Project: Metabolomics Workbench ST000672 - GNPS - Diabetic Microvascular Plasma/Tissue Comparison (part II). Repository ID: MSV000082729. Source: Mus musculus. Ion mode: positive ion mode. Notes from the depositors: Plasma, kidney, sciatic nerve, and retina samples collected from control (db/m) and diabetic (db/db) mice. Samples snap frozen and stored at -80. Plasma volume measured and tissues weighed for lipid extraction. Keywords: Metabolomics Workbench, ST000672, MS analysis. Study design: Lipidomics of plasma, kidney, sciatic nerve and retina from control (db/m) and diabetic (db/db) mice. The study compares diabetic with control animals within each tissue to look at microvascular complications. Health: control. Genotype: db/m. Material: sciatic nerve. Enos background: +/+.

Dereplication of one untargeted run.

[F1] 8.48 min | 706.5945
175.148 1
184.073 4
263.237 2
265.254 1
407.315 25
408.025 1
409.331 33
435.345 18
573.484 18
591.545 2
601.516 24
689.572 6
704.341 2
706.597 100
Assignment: triacylglycerol; TG 40:3; C43H76O6; [M+NH4]+.
Fragment ions: 263.237 C18H31O+; 407.315 C25H43O4+; 409.331 C25H45O4+; 435.345 C27H47O4+; 601.516 C39H69O4+ (C4H11NO2 lost); 689.572 C43H77O6+ (NH3 lost); 706.597 precursor

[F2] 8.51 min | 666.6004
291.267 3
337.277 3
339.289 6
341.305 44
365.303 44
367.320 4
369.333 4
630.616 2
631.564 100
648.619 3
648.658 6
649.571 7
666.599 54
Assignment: DG 18:0_20:2, C41H76O5, [M+NH4]+; diacylglycerol by its class-specific fragments. Double-bond positions are not determined.
Fragment ions: 339.289 C21H39O3+; 341.305 C21H41O3+; 365.303 C23H41O3+; 367.320 C23H43O3+; 631.564 C41H75O4+ (H2O + NH3 lost); 666.599 precursor

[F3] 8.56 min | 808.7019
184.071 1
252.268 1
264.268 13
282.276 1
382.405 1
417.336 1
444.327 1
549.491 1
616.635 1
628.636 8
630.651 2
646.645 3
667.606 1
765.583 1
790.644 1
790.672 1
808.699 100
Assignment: C49H94NO7+; most likely C49H95NO8 as [M+H-H2O]+. No structure assigned. Likely class: Sphingolipids.
Fragment ions: 252.268 C17H34N+; 264.268 C18H34N+; 382.405 C25H52NO+; 417.336 C27H45O3+; 549.491 C35H65O4+; 628.636 C43H82NO+ (C6H12O6 lost); 630.651 C43H84NO+ (C6H10O6 lost); 646.645 C47H82+•; 808.699 precursor

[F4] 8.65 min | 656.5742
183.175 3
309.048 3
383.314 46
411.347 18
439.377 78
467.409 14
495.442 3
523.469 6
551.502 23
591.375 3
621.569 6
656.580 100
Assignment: Best ion formula, uncertain: C39H78NO6+.
Fragment ions: 383.314 C23H43O4+; 411.347 C25H47O4+; 439.377 C27H51O4+; 467.409 C29H55O4+ (C10H23NO2 lost); 495.442 C31H59O4+ (C8H19NO2 lost); 523.469 C33H63O4+ (C6H15NO2 lost); 551.502 C35H67O4+ (C4H11NO2 lost); 656.580 precursor

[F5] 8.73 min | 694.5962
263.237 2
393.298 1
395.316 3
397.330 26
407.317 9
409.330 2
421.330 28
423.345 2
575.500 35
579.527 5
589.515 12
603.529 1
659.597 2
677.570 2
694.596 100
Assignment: C42H80NO6+; most likely C42H76O6 as [M+NH4]+. No structure assigned. Likely class: Glycerolipids.
Fragment ions: 263.237 C18H31O+; 393.298 C24H41O4+; 395.316 C24H43O4+; 397.330 C24H45O4+; 407.317 C25H43O4+; 409.330 C25H45O4+; 421.330 C26H45O4+; 423.345 C26H47O4+; 575.500 C37H67O4+ (C5H13NO2 lost); 677.570 C42H77O6+ (NH3 lost); 694.596 precursor

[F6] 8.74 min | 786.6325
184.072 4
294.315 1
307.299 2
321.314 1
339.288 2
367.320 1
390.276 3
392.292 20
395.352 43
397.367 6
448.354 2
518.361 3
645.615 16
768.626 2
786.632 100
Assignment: Composition C45H89NO7P+; not identified further. Likely class: Glycerophospholipids.
Fragment ions: 184.072 C5H15NO4P+; 339.288 C21H39O3+; 390.276 C20H41NO4P+; 392.292 C20H43NO4P+; 395.352 C25H47O3+; 397.367 C25H49O3+; 518.361 C27H53NO6P+; 645.615 C43H81O3+ (C2H8NO4P lost); 768.626 C45H87NO6P+ (H2O lost); 786.632 precursor

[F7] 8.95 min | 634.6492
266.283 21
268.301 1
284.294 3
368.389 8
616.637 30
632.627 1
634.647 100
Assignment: Composition C42H84NO2+; not identified further.
Fragment ions: 266.283 C18H36N+; 268.301 C18H38N+; 284.294 C18H38NO+; 368.389 C24H50NO+; 616.637 C42H82NO+ (H2O lost); 634.647 precursor

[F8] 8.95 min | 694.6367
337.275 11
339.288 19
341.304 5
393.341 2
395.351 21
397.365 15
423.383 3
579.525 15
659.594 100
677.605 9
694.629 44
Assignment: C43H84NO5+; most likely C43H80O5 as [M+NH4]+. No structure assigned. Likely class: Glycerolipids.
Fragment ions: 337.275 C21H37O3+; 339.288 C21H39O3+; 341.304 C21H41O3+; 395.351 C25H47O3+; 659.594 C43H79O4+ (H2O + NH3 lost); 677.605 C43H81O5+ (NH3 lost); 694.629 precursor

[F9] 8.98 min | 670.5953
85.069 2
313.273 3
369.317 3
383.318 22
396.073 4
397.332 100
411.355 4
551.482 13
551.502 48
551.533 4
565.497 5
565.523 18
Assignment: C40H80NO6+; most likely C40H76O6 as [M+NH4]+. No structure assigned.
Fragment ions: 383.318 C23H43O4+; 397.332 C24H45O4+; 551.502 C35H67O4+ (C5H13NO2 lost)

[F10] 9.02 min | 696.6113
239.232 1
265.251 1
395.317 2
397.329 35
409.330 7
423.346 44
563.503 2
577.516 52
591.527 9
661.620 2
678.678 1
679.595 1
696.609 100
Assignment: C42H82NO6+; most likely C42H78O6 as [M+NH4]+. No structure assigned. Likely class: Glycerolipids.
Fragment ions: 395.317 C24H43O4+; 397.329 C24H45O4+; 409.330 C25H45O4+; 423.346 C26H47O4+; 577.516 C37H69O4+ (C5H13NO2 lost); 591.527 C37H69NO4+•; 696.609 precursor

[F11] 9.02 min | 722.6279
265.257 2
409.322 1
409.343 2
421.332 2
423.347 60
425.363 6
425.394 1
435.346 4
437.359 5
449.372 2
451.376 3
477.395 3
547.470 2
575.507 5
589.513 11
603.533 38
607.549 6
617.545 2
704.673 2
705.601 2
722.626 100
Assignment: C44H84NO6+; most likely C44H80O6 as [M+NH4]+. No structure assigned. Likely class: Glycerolipids.
Fragment ions: 423.347 C26H47O4+; 425.363 C26H49O4+; 435.346 C27H47O4+; 451.376 C28H51O4+; 477.395 C30H53O4+; 575.507 C37H67O4+ (C7H17NO2 lost); 603.533 C39H71O4+ (C5H13NO2 lost); 607.549 C42H71O2+ (C2H13NO4 lost); 722.626 precursor

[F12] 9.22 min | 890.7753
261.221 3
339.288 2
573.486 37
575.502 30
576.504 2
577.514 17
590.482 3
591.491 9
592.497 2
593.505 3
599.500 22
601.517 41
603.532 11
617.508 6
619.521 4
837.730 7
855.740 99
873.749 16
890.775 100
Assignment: C55H104NO7+; most likely C55H100O7 as [M+NH4]+. No structure assigned. Likely class: Glycerolipids.
Fragment ions: 573.486 C37H65O4+; 575.502 C37H67O4+; 601.517 C39H69O4+; 603.532 C39H71O4+; 837.730 C55H97O5+ (2 H2O + NH3 lost); 855.740 C55H99O6+ (H2O + NH3 lost); 873.749 C55H101O7+ (NH3 lost); 890.775 precursor

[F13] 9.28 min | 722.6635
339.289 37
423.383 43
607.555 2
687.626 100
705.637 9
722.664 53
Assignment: DG 18:1_24:1, C45H84O5, [M+NH4]+; diacylglycerol by its class-specific fragments. Double-bond positions are not determined.
Fragment ions: 339.289 C21H39O3+; 423.383 C27H51O3+; 687.626 C45H83O4+ (H2O + NH3 lost); 705.637 C45H85O5+ (NH3 lost); 722.664 precursor

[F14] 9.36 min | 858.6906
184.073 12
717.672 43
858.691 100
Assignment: Composition C49H97NO8P+; not identified further.
Fragment ions: 184.073 C5H15NO4P+; 858.691 precursor

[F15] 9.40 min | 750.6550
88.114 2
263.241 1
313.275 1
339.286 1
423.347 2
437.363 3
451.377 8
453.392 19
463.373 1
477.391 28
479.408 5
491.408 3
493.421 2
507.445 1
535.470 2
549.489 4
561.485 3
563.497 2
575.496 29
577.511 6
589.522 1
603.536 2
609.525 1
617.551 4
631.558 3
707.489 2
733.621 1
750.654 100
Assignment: Formula only (level 4): ion C46H88NO6+; adduct uncertain.
Fragment ions: 423.347 C26H47O4+; 437.363 C27H49O4+; 451.377 C28H51O4+; 453.392 C28H53O4+; 477.391 C30H53O4+; 479.408 C30H55O4+; 491.408 C31H55O4+; 507.445 C32H59O4+; 535.470 C34H63O4+; 549.489 C35H65O4+; 561.485 C36H65O4+ (C10H23NO2 lost); 577.511 C36H67NO4+•; 589.522 C38H69O4+ (C8H19NO2 lost); 603.536 C39H71O4+ (C7H17NO2 lost); 617.551 C40H73O4+ (C6H15NO2 lost); 750.654 precursor

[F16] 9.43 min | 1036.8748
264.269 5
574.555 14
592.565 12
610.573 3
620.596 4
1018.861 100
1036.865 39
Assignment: C62H118NO10+; most likely C62H117NO10 as [M+H]+. No structure assigned. Likely class: Sphingolipids.
Fragment ions: 264.269 C18H34N+; 574.555 C38H72NO2+; 592.565 C38H74NO3+; 1018.861 C62H116NO9+ (H2O lost); 1036.865 precursor
Candidates for C62H117NO10 [M+H]+, with the chance of each: CCCCCCC=CCCCCCCCCCC(=O)OC1C(OCC(NC(=O)C(O)CCCCCCCCCCCCCCCCCC)C(O)C=CCCCCCCCCCCCCC)OC(CO)C(O)C1O: 30%; CCCCCCC=CCCCCCCCCCC(=O)OC1C(OCC(NC(=O)C(O)CCCCCCCCCCCCCCCCCCCC)C(O)C=CCCCCCCCCCCC)OC(CO)C(O)C1O: 5%; other: 65%

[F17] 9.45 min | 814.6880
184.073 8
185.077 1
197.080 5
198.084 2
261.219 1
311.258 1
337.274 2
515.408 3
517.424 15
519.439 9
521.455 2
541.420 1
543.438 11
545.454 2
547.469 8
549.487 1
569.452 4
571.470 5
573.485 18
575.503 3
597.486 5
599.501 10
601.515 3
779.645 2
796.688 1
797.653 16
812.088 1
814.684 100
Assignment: The ion is best explained as C51H92NO6+.
Fragment ions: 184.073 C9H12O4+•; 197.080 C10H13O4+; 311.258 C19H35O3+; 337.274 C21H37O3+; 515.408 C33H55O4+; 517.424 C33H57O4+; 519.439 C33H59O4+; 521.455 C33H61O4+; 543.438 C35H59O4+; 545.454 C35H61O4+; 547.469 C35H63O4+; 549.487 C35H65O4+; 571.470 C37H63O4+; 573.485 C37H65O4+; 575.503 C37H67O4+; 597.486 C39H65O4+; 599.501 C39H67O4+; 814.684 precursor

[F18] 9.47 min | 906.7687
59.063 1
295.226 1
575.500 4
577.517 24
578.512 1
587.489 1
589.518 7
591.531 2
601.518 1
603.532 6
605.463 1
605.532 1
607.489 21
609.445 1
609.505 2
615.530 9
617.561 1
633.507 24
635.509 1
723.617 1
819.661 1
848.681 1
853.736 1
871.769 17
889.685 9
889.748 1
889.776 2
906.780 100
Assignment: Composition C55H104NO8+; not identified further. Likely class: Glycerolipids.
Fragment ions: 575.500 C37H67O4+; 577.517 C37H69O4+; 589.518 C38H69O4+; 601.518 C39H69O4+; 603.532 C39H71O4+; 609.505 C37H69O6+; 633.507 C39H69O6+; 871.769 C55H101NO6+•; 889.748 C55H101O8+ (NH3 lost); 906.780 precursor

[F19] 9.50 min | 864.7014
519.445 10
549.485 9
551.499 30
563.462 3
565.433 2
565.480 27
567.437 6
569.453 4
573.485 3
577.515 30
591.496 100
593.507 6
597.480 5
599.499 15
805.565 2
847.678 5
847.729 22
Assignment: Best ion formula, uncertain: C55H94NO6+.
Fragment ions: 549.485 C35H65O4+; 565.480 C35H65O5+; 567.437 C37H59O4+; 577.515 C37H69O4+; 591.496 C37H67O5+; 847.678 C55H91O6+ (NH3 lost)

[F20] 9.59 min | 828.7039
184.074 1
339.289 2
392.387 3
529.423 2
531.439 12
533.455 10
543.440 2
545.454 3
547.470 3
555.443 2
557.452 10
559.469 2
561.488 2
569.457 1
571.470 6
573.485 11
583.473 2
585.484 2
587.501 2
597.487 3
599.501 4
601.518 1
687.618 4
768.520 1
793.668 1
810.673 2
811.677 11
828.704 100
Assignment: Composition C52H94NO6+; not identified further. Likely class: Glycerolipids.
Fragment ions: 184.074 C9H12O4+•; 339.289 C21H39O3+; 392.387 C26H50NO+; 529.423 C34H57O4+; 531.439 C34H59O4+; 533.455 C34H61O4+; 543.440 C35H59O4+; 545.454 C35H61O4+; 547.470 C35H63O4+; 555.443 C36H59O4+; 559.469 C36H63O4+; 561.488 C36H65O4+; 569.457 C37H61O4+; 571.470 C37H63O4+; 573.485 C37H65O4+; 583.473 C38H63O4+; 585.484 C38H65O4+; 587.501 C38H67O4+; 597.487 C39H65O4+; 599.501 C39H67O4+; 601.518 C39H69O4+; 687.618 C44H81NO4+•; 793.668 C52H89O5+ (H2O + NH3 lost); 810.673 C52H90O6+•; 811.677 C52H91O6+ (NH3 lost); 828.704 precursor

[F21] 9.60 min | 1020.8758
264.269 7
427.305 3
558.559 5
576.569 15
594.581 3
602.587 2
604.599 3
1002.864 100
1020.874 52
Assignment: C62H118NO9+; most likely C62H117NO9 as [M+H]+. No structure assigned. Likely class: Sphingolipids.
Fragment ions: 264.269 C18H34N+; 576.569 C38H74NO2+; 1002.864 C62H116NO8+ (H2O lost); 1020.874 precursor
Candidates for C62H117NO9 [M+H]+, with the chance of each: CCCCCCC=CCCCCCCCCCC(=O)OC1C(OCC(NC(=O)CCCCCCCCCCCCCCCCCCC)C(O)C=CCCCCCCCCCCCCC)OC(CO)C(O)C1O (in silico): 9%; CCCCCCCCC=CCCCCCCCC(=O)OCC1OC(OCC(NC(=O)CCCCCCCCCCCCCCCCCCC)C(O)C=CCCCCCCCCCCCCC)C(O)C(O)C1O (in silico): 5%; other: 86%

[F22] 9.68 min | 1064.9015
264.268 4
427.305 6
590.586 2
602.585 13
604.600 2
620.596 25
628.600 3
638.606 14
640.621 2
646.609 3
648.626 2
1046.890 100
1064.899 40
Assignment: C64H122NO10+; most likely C64H121NO10 as [M+H]+. No structure assigned. Likely class: Sphingolipids.
Fragment ions: 264.268 C18H34N+; 427.305 C24H43O6+; 602.585 C40H76NO2+; 620.596 C40H78NO3+; 638.606 C40H80NO4+; 1046.890 C64H120NO9+ (H2O lost); 1064.899 precursor
Candidates for C64H121NO10 [M+H]+, with the chance of each: CCCCCCC=CCCCCCCCCCC(=O)OC1C(OCC(NC(=O)C(O)CCCCCCCCCCCCCCCCCCCC)C(O)C=CCCCCCCCCCCCCC)OC(CO)C(O)C1O: 29%; other: 71%
